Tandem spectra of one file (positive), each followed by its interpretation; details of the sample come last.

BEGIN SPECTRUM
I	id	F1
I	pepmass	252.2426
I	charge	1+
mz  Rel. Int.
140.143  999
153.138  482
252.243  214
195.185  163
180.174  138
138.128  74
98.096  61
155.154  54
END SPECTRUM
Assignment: Main product ions: 195.185 C12H23N2+, 180.174 C12H22N+, 153.138 C9H17N2+, 140.143 C9H18N+. Likely formula C15H29N3 ([M+H]+, ion C15H30N3+). Confidence 0.98. Elutes at 82.6 min.

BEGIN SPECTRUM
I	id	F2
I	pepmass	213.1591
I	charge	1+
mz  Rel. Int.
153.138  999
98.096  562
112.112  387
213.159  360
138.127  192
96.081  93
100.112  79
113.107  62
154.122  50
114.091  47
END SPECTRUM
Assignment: Peaks explained: 153.138 C9H17N2+, 138.127 C9H16N+, 112.112 C7H14N+, 100.112 C6H14N+, 98.096 C6H12N+, 96.081 C6H10N+. Likely formula C11H20N2O2 ([M+H]+, ion C11H21N2O2+). Confidence 0.90. Elutes at 83.6 min.

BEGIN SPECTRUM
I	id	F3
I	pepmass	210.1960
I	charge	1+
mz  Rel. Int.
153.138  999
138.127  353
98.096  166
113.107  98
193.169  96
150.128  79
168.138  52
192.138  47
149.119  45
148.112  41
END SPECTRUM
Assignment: Main product ions: 193.169 C12H21N2+, 153.138 C9H17N2+, 150.128 C10H16N+, 138.127 C9H16N+, 113.107 C6H13N2+, 98.096 C6H12N+. Likely formula C12H23N3 ([M+H]+, ion C12H24N3+). Confidence 0.85. Elutes at 83.7 min.

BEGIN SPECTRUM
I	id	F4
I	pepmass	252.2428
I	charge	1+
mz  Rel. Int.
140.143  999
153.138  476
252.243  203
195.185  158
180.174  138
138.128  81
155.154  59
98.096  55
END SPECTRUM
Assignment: Main product ions: 195.185 C12H23N2+, 180.174 C12H22N+, 155.154 C9H19N2+, 153.138 C9H17N2+, 140.143 C9H18N+, 138.128 C9H16N+. Likely formula C15H29N3 ([M+H]+, ion C15H30N3+). Confidence 0.98. Elutes at 83.7 min.

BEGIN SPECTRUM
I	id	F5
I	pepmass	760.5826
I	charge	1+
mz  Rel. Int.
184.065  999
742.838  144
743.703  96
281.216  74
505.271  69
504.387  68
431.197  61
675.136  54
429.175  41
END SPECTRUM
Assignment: Composition C42H83NO8P+; not identified further. Likely class: Glycerophospholipids. Confidence 0.97. Elutes at 84.2 min.

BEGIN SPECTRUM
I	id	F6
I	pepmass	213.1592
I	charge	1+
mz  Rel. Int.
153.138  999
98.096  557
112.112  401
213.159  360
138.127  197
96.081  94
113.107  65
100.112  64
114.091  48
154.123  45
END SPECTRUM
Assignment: Likely formula C11H20N2O2 ([M+H]+, ion C11H21N2O2+). Confidence 0.90. Elutes at 84.7 min.

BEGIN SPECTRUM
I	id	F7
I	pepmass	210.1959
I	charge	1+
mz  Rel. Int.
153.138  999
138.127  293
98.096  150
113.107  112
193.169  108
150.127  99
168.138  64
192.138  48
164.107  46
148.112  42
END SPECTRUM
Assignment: Assigned ions: 153.138 C9H17N2+, 138.127 C9H16N+, 98.096 C6H12N+. Likely formula C12H23N3 ([M+H]+, ion C12H24N3+). Confidence 0.85. Elutes at 84.7 min.

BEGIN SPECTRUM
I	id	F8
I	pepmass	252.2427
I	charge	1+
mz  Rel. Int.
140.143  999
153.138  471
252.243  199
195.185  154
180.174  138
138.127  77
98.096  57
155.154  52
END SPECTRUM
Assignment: Fragments: 153.138 C9H17N2+, 140.143 C9H18N+. Likely formula C15H29N3 ([M+H]+, ion C15H30N3+). Confidence 0.98. Elutes at 84.8 min.

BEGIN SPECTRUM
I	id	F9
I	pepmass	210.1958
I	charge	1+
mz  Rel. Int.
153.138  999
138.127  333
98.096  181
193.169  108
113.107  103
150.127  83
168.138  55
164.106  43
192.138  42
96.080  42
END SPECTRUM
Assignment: Main product ions: 193.169 C12H21N2+, 153.138 C9H17N2+, 138.127 C9H16N+, 98.096 C6H12N+. Likely formula C12H23N3 ([M+H]+, ion C12H24N3+). Confidence 0.85. Elutes at 85.8 min.

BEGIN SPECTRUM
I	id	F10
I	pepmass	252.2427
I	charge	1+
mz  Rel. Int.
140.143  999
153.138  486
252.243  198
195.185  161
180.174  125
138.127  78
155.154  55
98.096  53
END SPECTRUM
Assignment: Main product ions: 195.185 C12H23N2+, 153.138 C9H17N2+, 140.143 C9H18N+. Likely formula C15H29N3 ([M+H]+, ion C15H30N3+). Confidence 0.98. Elutes at 85.9 min.

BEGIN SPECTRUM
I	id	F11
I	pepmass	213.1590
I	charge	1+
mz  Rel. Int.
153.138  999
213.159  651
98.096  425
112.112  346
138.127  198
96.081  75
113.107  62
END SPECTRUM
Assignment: Fragment formulas: 153.138 C9H17N2+, 98.096 C6H12N+. Likely formula C11H20N2O2 ([M+H]+, ion C11H21N2O2+). Confidence 0.90. Elutes at 86.5 min.

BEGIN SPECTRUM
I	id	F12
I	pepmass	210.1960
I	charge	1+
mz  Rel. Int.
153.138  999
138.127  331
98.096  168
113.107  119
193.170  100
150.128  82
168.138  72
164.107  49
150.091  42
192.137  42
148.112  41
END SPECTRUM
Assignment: Assigned ions: 153.138 C9H17N2+, 138.127 C9H16N+. Likely formula C12H23N3 ([M+H]+, ion C12H24N3+). Confidence 0.85. Elutes at 86.9 min.

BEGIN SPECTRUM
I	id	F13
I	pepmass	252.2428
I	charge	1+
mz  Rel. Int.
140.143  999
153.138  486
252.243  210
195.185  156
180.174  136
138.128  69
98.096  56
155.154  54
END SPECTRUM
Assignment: Fragments: 195.185 C12H23N2+, 180.174 C12H22N+, 153.138 C9H17N2+, 140.143 C9H18N+. Likely formula C15H29N3 ([M+H]+, ion C15H30N3+). Confidence 0.98. Elutes at 86.9 min.

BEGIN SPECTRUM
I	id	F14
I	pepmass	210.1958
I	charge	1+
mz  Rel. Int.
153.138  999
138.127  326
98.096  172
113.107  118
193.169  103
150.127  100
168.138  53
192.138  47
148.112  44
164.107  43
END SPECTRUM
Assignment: Fragment formulas: 153.138 C9H17N2+, 138.127 C9H16N+, 113.107 C6H13N2+, 98.096 C6H12N+. Likely formula C12H23N3 ([M+H]+, ion C12H24N3+). Confidence 0.85. Elutes at 88.0 min.

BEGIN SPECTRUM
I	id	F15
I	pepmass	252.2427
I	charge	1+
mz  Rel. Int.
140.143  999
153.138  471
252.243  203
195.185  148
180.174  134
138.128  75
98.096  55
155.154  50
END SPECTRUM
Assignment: Fragments: 153.138 C9H17N2+, 140.143 C9H18N+. Likely formula C15H29N3 ([M+H]+, ion C15H30N3+). Confidence 0.98. Elutes at 88.0 min.

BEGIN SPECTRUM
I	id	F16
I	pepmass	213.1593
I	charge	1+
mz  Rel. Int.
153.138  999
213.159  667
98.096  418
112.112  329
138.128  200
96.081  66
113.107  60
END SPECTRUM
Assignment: Likely formula C11H20N2O2 ([M+H]+, ion C11H21N2O2+). Confidence 0.90. Elutes at 88.2 min.

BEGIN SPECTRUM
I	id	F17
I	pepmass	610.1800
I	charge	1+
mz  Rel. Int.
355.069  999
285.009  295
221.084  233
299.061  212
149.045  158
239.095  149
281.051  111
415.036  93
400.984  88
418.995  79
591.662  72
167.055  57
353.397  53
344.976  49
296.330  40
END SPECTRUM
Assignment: Unassigned. Elutes at 88.4 min.

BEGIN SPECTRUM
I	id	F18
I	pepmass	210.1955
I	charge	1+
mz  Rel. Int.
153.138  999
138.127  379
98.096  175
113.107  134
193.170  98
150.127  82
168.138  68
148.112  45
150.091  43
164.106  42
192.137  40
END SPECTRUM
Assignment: Main product ions: 193.170 C12H21N2+, 153.138 C9H17N2+, 150.127 C10H16N+, 138.127 C9H16N+, 113.107 C6H13N2+, 98.096 C6H12N+. Likely formula C12H23N3 ([M+H]+, ion C12H24N3+). Confidence 0.85. Elutes at 89.1 min.

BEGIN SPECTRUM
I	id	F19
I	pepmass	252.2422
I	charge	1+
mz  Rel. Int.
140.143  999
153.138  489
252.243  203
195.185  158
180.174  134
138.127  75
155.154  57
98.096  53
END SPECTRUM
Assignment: Assigned ions: 195.185 C12H23N2+, 153.138 C9H17N2+, 140.143 C9H18N+. Likely formula C15H29N3 ([M+H]+, ion C15H30N3+). Confidence 0.98. Elutes at 89.1 min.

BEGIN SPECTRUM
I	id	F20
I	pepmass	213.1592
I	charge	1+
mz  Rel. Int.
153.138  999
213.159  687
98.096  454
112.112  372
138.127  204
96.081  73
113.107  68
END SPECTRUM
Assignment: Fragment formulas: 153.138 C9H17N2+, 138.127 C9H16N+, 113.107 C6H13N2+, 112.112 C7H14N+, 98.096 C6H12N+, 96.081 C6H10N+. Likely formula C11H20N2O2 ([M+H]+, ion C11H21N2O2+). Confidence 0.90. Elutes at 89.8 min.

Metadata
Source: Homo sapiens
Acquired on: LTQ Orbitrap Velos
Method: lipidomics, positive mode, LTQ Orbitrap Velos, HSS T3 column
Treatment: mock infection
Time: 48 h
Extract: MPLEx chloroform/methanol, organic phase
Material: primary human airway epithelial cells
Data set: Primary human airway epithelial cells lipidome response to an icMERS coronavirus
